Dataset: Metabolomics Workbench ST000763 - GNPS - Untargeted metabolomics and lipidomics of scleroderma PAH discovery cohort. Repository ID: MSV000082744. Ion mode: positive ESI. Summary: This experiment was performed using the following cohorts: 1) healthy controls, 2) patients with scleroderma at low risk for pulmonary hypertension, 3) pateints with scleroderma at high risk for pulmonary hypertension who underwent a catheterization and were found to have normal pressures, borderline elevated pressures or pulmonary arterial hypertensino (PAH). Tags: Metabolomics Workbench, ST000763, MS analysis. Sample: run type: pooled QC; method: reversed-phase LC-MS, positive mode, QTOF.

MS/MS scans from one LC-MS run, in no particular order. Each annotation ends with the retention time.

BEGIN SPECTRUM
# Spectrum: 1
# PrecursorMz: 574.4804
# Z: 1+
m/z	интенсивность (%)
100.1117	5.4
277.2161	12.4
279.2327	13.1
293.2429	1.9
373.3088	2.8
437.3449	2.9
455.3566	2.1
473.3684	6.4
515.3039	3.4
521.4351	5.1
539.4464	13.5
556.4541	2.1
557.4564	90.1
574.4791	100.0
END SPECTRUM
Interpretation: The ion is C36H64NO4+. Confidence 0.99. Elutes at 3.5 min.
Fragment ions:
574.4791 C36H64NO4+ precursor
557.4564 C36H61O4+ (loss of NH3)
539.4464 C36H59O3+ (loss of H2O + NH3)
521.4351 C36H57O2+ (loss of 2 H2O + NH3)
279.2327 C18H31O2+
277.2161 C18H29O2+

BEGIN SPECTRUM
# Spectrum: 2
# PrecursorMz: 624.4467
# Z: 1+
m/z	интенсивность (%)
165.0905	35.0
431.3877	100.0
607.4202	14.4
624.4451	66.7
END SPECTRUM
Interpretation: Ion C35H62NO8+, likely [M+NH4]+ of C35H58O8; structure open. Class: Prenol lipids. Confidence 1.00. Elutes at 3.1 min.
Fragment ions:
624.4451 C35H62NO8+ precursor
607.4202 C35H59O8+ (loss of NH3)
431.3877 C29H51O2+
165.0905 C10H13O2+
Chance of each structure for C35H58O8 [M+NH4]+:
Cc1c(C)c2c(c(C)c1OC1OC(C(=O)O)C(O)C(O)C1O)CCC(C)(CCCC(C)CCCC(C)CCCC(C)C)O2 (in silico), p=23%
something else, p=77%

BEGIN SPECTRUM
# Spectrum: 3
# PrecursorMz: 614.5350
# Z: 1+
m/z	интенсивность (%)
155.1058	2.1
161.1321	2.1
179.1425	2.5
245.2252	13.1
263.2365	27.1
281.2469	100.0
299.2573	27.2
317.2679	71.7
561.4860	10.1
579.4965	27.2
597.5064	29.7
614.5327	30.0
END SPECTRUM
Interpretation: Ion C36H72NO6+, likely [M+NH4]+ of C36H68O6; structure open. Confidence 0.91. Elutes at 2.8 min.
Fragment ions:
614.5327 C36H72NO6+ precursor
597.5064 C36H69O6+ (loss of NH3)
579.4965 C36H67O5+ (loss of H2O + NH3)
561.4860 C36H65O4+ (loss of 2 H2O + NH3)
317.2679 C18H37O4+
299.2573 C18H35O3+
281.2469 C18H33O2+
263.2365 C18H31O+
245.2252 C18H29+

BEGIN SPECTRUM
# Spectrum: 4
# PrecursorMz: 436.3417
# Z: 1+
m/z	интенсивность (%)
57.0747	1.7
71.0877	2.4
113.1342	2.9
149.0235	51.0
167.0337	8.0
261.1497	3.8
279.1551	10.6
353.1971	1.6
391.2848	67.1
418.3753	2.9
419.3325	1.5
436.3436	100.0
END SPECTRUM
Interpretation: Ion C26H46NO4+, likely [M+NH4]+ of C26H42O4; structure open. Class: Benzene and substituted derivatives. Confidence 0.94. Elutes at 3.4 min.
Fragment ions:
436.3436 C26H46NO4+ precursor
391.2848 C24H39O4+ (loss of C2H7N)
167.0337 C8H7O4+
149.0235 C8H5O3+

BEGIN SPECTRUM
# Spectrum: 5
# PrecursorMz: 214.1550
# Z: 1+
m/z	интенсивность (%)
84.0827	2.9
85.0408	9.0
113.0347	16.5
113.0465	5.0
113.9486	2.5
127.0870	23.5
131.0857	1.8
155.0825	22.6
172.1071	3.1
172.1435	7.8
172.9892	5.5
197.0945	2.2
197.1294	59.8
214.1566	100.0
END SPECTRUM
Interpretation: Tentative composition C10H20N3O2+. Confidence 0.74. Elutes at 3.4 min.
Fragment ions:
214.1566 C10H20N3O2+ precursor
197.1294 C10H17N2O2+ (loss of NH3)
172.1435 C8H18N3O+ (loss of C2H2O)
172.1071 C7H14N3O2+ (loss of C3H6)
155.0825 C7H11N2O2+ (loss of C3H9N)
127.0870 C6H11N2O+ (loss of C4H9NO)
113.0347 C4H5N2O2+

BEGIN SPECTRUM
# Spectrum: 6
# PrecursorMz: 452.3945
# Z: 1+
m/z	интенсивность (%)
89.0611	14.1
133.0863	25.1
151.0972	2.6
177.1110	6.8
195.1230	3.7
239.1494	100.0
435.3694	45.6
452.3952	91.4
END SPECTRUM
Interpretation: Ion C24H54NO6+, likely [M+NH4]+ of C24H50O6; structure open. Class: Organooxygen compounds. Confidence 0.98. Elutes at 2.4 min.
Fragment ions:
452.3952 C24H54NO6+ precursor
435.3694 C24H51O6+ (loss of NH3)
239.1494 C10H23O6+
Chance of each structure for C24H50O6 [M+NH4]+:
CCCCCCCCCCCCCCOCCOCCOCCOCCOCCO, p=43%
CCCCCCCCCCCCC(C)OCCOCCOCCOCCOCCO (in silico), p=5%
something else, p=52%

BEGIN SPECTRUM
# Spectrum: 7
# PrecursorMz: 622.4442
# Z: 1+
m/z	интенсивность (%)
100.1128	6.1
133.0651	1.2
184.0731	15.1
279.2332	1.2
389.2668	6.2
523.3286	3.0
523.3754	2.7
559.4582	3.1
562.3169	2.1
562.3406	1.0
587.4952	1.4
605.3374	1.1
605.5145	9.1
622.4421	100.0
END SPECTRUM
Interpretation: [M+H]+ of PC 24:0, C32H64NO8P (rule-based lipid annotation). Elutes at 3.7 min.
Fragment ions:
622.4421 C32H65NO8P+ precursor
523.3754 C27H56O7P+ (loss of C5H9NO)
279.2332 C18H31O2+
184.0731 C5H15NO4P+
133.0651 C9H9O+
100.1128 C6H14N+

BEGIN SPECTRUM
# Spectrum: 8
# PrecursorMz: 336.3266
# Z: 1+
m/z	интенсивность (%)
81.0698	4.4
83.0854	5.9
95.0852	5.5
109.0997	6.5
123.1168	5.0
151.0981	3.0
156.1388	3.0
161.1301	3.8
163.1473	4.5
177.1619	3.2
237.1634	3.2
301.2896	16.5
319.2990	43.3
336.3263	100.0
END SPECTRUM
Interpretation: The ion is C22H42NO+. Confidence 0.99. Elutes at 3.8 min.
Fragment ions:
336.3263 C22H42NO+ precursor
319.2990 C22H39O+ (loss of NH3)
301.2896 C22H37+ (loss of H2O + NH3)
163.1473 C12H19+
156.1388 C9H18NO+
123.1168 C9H15+
95.0852 C7H11+
83.0854 C6H11+
81.0698 C6H9+

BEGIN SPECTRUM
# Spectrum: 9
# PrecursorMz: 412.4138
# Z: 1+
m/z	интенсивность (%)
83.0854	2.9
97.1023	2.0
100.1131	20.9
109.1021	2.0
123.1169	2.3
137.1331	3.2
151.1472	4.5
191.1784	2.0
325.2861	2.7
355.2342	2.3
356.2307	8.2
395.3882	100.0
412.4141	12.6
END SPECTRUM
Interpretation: The ion is C26H54NO2+. Confidence 0.98. Elutes at 3.7 min.
Fragment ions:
412.4141 C26H54NO2+ precursor
395.3882 C26H51O2+ (loss of NH3)
151.1472 C11H19+
100.1131 C6H14N+
Chance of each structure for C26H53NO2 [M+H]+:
N-(1-hydroxyhexan-2-yl)icosanamide, CCCCCCCCCCCCCCCCCCCC(=O)NC(CO)CCCC, p=11%
2-aminoethyl tetracosanoate, CCCCCCCCCCCCCCCCCCCCCCCC(=O)OCCN, p=4%
CCCCCCCCCCCCCCCCCCCC(=O)NCCCCCCO (in silico), p=4%
something else, p=81%

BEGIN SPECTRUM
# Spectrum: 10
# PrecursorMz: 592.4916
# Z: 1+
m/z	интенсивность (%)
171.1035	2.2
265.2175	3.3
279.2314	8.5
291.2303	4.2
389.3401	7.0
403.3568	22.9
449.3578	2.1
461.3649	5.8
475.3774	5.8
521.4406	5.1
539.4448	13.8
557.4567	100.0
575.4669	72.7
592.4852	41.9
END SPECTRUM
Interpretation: Ion C36H66NO5+, likely [M+NH4]+ of C36H62O5; structure open. Confidence 0.93. Elutes at 2.6 min.
Fragment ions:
575.4669 C36H63O5+ (loss of NH3)
557.4567 C36H61O4+ (loss of H2O + NH3)
539.4448 C36H59O3+ (loss of 2 H2O + NH3)
475.3774 C30H51O4+
461.3649 C29H49O4+
403.3568 C27H47O2+
389.3401 C26H45O2+
291.2303 C19H31O2+
279.2314 C18H31O2+

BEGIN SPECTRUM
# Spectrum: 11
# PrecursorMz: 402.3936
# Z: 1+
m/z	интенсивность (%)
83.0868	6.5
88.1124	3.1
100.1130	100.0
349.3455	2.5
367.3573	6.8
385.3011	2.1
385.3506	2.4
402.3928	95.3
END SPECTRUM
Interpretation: The ion is C24H52NO3+. Confidence 0.93. Elutes at 2.8 min.
Fragment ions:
402.3928 C24H52NO3+ precursor
367.3573 C24H47O2+ (loss of H2O + NH3)
100.1130 C6H14N+

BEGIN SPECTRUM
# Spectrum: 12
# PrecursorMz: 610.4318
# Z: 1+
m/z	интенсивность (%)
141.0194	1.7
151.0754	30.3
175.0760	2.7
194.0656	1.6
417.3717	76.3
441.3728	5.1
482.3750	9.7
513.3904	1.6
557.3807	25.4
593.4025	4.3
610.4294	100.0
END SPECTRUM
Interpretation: Ion C34H60NO8+, likely [M+NH4]+ of C34H56O8; structure open. Class: Prenol lipids. Confidence 1.00. Elutes at 3.0 min.
Fragment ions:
610.4294 C34H60NO8+ precursor
593.4025 C34H57O8+ (loss of NH3)
557.3807 C34H53O6+ (loss of 2 H2O + NH3)
482.3750 C32H50O3+•
441.3728 C30H49O2+
417.3717 C28H49O2+
151.0754 C9H11O2+
Chance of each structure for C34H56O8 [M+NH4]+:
Cc1c(OC2OC(C(=O)O)C(O)C(O)C2O)cc2c(c1C)OC(C)(CCCC(C)CCCC(C)CCCC(C)C)CC2 (in silico), p=19%
something else, p=81%

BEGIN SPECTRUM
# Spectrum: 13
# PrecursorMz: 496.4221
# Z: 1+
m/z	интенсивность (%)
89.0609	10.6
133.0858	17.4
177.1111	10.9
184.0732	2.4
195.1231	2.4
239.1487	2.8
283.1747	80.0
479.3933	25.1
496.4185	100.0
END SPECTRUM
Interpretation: Ion C26H58NO7+, likely [M+NH4]+ of C26H54O7; structure open. Class: Organooxygen compounds. Confidence 0.99. Elutes at 2.4 min.
Fragment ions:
496.4185 C26H58NO7+ precursor
479.3933 C26H55O7+ (loss of NH3)
283.1747 C12H27O7+
Chance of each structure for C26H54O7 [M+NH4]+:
3,6,9,12,15,18-Hexaoxadotriacontan-1-ol, CCCCCCCCCCCCCCOCCOCCOCCOCCOCCOCCO, p=30%
CCCCCCCCCCCCC(C)OCCOCCOCCOCCOCCOCCO (in silico), p=7%
something else, p=63%

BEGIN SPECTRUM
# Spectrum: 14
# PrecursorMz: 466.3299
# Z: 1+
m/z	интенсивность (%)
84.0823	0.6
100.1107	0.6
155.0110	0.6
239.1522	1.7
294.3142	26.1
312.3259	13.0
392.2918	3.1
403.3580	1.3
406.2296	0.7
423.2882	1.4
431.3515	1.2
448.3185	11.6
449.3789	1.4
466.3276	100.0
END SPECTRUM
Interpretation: Ion C23H49NO6P+, likely [M+H]+ of C23H48NO6P; structure open. Confidence 0.97. Elutes at 2.9 min.
Fragment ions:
466.3276 C23H49NO6P+ precursor
448.3185 C23H47NO5P+ (loss of H2O)
423.2882 C21H44O6P+ (loss of C2H5N)
392.2918 C20H43NO4P+ (loss of C3H6O2)
312.3259 C20H42NO+
294.3142 C20H40N+

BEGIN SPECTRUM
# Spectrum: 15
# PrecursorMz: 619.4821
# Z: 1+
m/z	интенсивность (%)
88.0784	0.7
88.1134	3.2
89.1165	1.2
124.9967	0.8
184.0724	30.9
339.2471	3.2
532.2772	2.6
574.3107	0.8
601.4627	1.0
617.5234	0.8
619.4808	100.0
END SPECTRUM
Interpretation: Level 3: SM 28:1;O2 | C33H67N2O6P | [M+H]+. Elutes at 3.5 min.
Fragment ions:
619.4808 C33H68N2O6P+ precursor
184.0724 C5H15NO4P+
